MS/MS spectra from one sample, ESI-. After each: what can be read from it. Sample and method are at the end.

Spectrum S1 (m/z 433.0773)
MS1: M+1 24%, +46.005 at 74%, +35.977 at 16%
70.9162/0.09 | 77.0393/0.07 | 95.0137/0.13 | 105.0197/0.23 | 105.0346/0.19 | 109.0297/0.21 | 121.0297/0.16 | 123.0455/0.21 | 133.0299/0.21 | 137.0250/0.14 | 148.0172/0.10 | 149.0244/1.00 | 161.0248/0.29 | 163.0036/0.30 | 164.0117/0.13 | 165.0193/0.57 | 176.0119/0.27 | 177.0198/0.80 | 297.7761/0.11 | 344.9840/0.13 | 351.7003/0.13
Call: C20H17O11-; most likely C20H18O11 as [M-H]-. No structure assigned. Confidence 0.93. tR 201 s. Energy setting: 60.
Annotated peaks: 77.0393 = C6H5-; 95.0137 = C5H3O2-; 105.0197 = C3H5O4-; 105.0346 = C7H5O-; 109.0297 = C6H5O2-; 121.0297 = C7H5O2-; 123.0455 = C7H7O2-; 133.0299 = C8H5O2-; 137.0250 = C7H5O3-; 149.0244 = C8H5O3-; 161.0248 = C9H5O3-; 165.0193 = C8H5O4-; 177.0198 = C9H5O4-

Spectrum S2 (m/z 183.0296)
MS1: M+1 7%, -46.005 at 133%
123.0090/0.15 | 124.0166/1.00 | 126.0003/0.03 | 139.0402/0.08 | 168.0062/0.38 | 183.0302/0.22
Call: Composition C8H7O5-; not identified further. Confidence 1.00. tR 204 s. Energy setting: 60.
Annotated peaks: 124.0166 = C6H4O3-•; 139.0402 = C7H7O3- loss of CO2; 168.0062 = C7H4O5-•; 183.0302 = precursor

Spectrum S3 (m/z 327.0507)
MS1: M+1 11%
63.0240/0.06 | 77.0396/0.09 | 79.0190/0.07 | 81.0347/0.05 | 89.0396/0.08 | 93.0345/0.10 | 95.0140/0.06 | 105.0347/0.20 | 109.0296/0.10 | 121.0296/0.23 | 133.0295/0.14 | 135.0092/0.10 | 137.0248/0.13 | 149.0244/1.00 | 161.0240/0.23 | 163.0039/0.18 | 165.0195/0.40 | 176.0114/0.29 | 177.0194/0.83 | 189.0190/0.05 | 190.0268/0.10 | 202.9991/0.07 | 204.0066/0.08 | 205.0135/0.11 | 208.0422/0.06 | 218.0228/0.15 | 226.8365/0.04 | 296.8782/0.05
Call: Composition C17H11O7-; not identified further. Confidence 1.00. tR 204 s. Energy setting: 60.
Annotated peaks: 63.0240 = C5H3-; 77.0396 = C6H5-; 79.0190 = C5H3O-; 81.0347 = C5H5O-; 89.0396 = C7H5-; 93.0345 = C6H5O-; 95.0140 = C5H3O2-; 105.0347 = C7H5O-; 109.0296 = C6H5O2-; 121.0296 = C7H5O2-; 133.0295 = C8H5O2-; 137.0248 = C7H5O3-; 149.0244 = C8H5O3-; 161.0240 = C9H5O3-; 165.0195 = C8H5O4-; 177.0194 = C9H5O4-; 218.0228 = C11H6O5-•

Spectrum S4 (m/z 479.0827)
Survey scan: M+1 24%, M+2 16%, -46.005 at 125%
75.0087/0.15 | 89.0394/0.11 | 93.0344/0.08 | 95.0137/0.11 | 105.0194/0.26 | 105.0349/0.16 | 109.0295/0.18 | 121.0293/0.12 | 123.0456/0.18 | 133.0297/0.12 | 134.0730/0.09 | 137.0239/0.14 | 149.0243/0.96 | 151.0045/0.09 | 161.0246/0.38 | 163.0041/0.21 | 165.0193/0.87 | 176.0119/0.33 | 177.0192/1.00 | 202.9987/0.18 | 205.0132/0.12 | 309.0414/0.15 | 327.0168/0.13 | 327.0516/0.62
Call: Best ion formula, uncertain: C21H19O13-. Confidence 0.82. tR 204 s. Energy setting: 60.
Annotated peaks: 75.0087 = C2H3O3-; 89.0394 = C7H5-; 93.0344 = C6H5O-; 95.0137 = C5H3O2-; 105.0194 = C3H5O4-; 105.0349 = C7H5O-; 109.0295 = C6H5O2-; 121.0293 = C7H5O2-; 123.0456 = C7H7O2-; 133.0297 = C8H5O2-; 137.0239 = C7H5O3-; 149.0243 = C8H5O3-; 161.0246 = C9H5O3-; 165.0193 = C8H5O4-; 177.0192 = C9H5O4-; 309.0414 = C17H9O6-; 327.0516 = C17H11O7-

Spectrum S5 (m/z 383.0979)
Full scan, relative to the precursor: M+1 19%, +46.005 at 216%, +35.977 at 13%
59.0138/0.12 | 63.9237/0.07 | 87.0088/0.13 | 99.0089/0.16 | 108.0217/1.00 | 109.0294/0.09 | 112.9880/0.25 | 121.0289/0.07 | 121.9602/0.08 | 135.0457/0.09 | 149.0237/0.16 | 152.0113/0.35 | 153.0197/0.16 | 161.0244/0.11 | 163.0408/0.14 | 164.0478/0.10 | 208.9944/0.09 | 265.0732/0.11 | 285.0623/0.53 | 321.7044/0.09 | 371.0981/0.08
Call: Composition C17H19O10-; not identified further. Confidence 0.93. tR 209 s. Energy setting: 60.
Annotated peaks: 59.0138 = C2H3O2-; 87.0088 = C3H3O3-; 99.0089 = C4H3O3-; 108.0217 = C6H4O2-•; 109.0294 = C6H5O2-; 112.9880 = C4HO4-; 121.0289 = C7H5O2-; 135.0457 = C8H7O2-; 149.0237 = C8H5O3-; 152.0113 = C7H4O4-•; 153.0197 = C7H5O4-; 161.0244 = C9H5O3-; 163.0408 = C9H7O3-; 208.9944 = C5H5O9-; 285.0623 = C12H13O8- loss of C5H6O2

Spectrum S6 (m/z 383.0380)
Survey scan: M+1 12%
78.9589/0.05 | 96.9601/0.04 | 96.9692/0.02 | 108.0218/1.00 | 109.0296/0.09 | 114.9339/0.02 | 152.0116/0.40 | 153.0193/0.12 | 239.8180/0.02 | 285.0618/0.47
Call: Formula C12H17O12P ([M-H]-), rings plus double bonds: 5. No structure assigned. tR 211 s. Energy setting: 60.
Annotated peaks: 78.9589 = O3P-; 108.0218 = C6H4O2-•; 109.0296 = C6H5O2-; 152.0116 = C7H4O4-•; 153.0193 = C7H5O4-; 285.0618 = C12H13O8- loss of H3PO4

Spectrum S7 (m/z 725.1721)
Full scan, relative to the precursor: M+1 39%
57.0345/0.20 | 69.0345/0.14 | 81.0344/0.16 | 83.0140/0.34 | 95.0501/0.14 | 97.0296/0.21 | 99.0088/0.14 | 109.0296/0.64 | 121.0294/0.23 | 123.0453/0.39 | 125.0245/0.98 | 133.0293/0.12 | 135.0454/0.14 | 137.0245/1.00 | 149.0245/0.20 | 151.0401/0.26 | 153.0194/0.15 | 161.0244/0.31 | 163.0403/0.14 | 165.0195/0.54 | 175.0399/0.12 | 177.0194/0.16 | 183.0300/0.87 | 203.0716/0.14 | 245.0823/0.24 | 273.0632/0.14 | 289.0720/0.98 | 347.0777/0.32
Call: C35H33O17-; most likely C35H34O17 as [M-H]-. No structure assigned. Confidence 0.75. tR 214 s. Energy setting: 60.
Annotated peaks: 57.0345 = C3H5O-; 69.0345 = C4H5O-; 81.0344 = C5H5O-; 83.0140 = C4H3O2-; 95.0501 = C6H7O-; 97.0296 = C5H5O2-; 99.0088 = C4H3O3-; 109.0296 = C6H5O2-; 121.0294 = C7H5O2-; 123.0453 = C7H7O2-; 125.0245 = C6H5O3-; 133.0293 = C8H5O2-; 135.0454 = C8H7O2-; 137.0245 = C7H5O3-; 149.0245 = C8H5O3-; 151.0401 = C8H7O3-; 153.0194 = C7H5O4-; 161.0244 = C9H5O3-; 163.0403 = C9H7O3-; 165.0195 = C8H5O4-; 175.0399 = C10H7O3-; 177.0194 = C9H5O4-; 183.0300 = C8H7O5-; 203.0716 = C12H11O3-; 245.0823 = C14H13O4-; 289.0720 = C15H13O6-; 347.0777 = C17H15O8-

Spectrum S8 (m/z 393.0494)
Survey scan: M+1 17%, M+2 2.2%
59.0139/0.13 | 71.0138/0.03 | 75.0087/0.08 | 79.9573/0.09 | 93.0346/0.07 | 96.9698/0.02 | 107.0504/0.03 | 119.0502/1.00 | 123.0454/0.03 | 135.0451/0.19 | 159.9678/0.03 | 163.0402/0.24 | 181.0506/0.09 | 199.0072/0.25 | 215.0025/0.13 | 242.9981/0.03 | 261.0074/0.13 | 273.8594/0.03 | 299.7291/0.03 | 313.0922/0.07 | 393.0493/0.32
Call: C14H17O11S-; most likely C14H18O11S as [M-H]-. No structure assigned. Confidence 0.97. tR 221 s. Energy setting: 60.
Annotated peaks: 59.0139 = C2H3O2-; 75.0087 = C2H3O3-; 93.0346 = C6H5O-; 119.0502 = C8H7O-; 135.0451 = C8H7O2-; 163.0402 = C9H7O3-; 181.0506 = C9H9O4-; 199.0072 = C8H7O4S-; 215.0025 = C8H7O5S-; 261.0074 = C9H9O7S-; 313.0922 = C14H17O8- loss of SO3; 393.0493 = precursor

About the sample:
Mass spectrometer: Thermo Q Exactive Orbitrap
Run type: pooled QC
Method: negative mode
Run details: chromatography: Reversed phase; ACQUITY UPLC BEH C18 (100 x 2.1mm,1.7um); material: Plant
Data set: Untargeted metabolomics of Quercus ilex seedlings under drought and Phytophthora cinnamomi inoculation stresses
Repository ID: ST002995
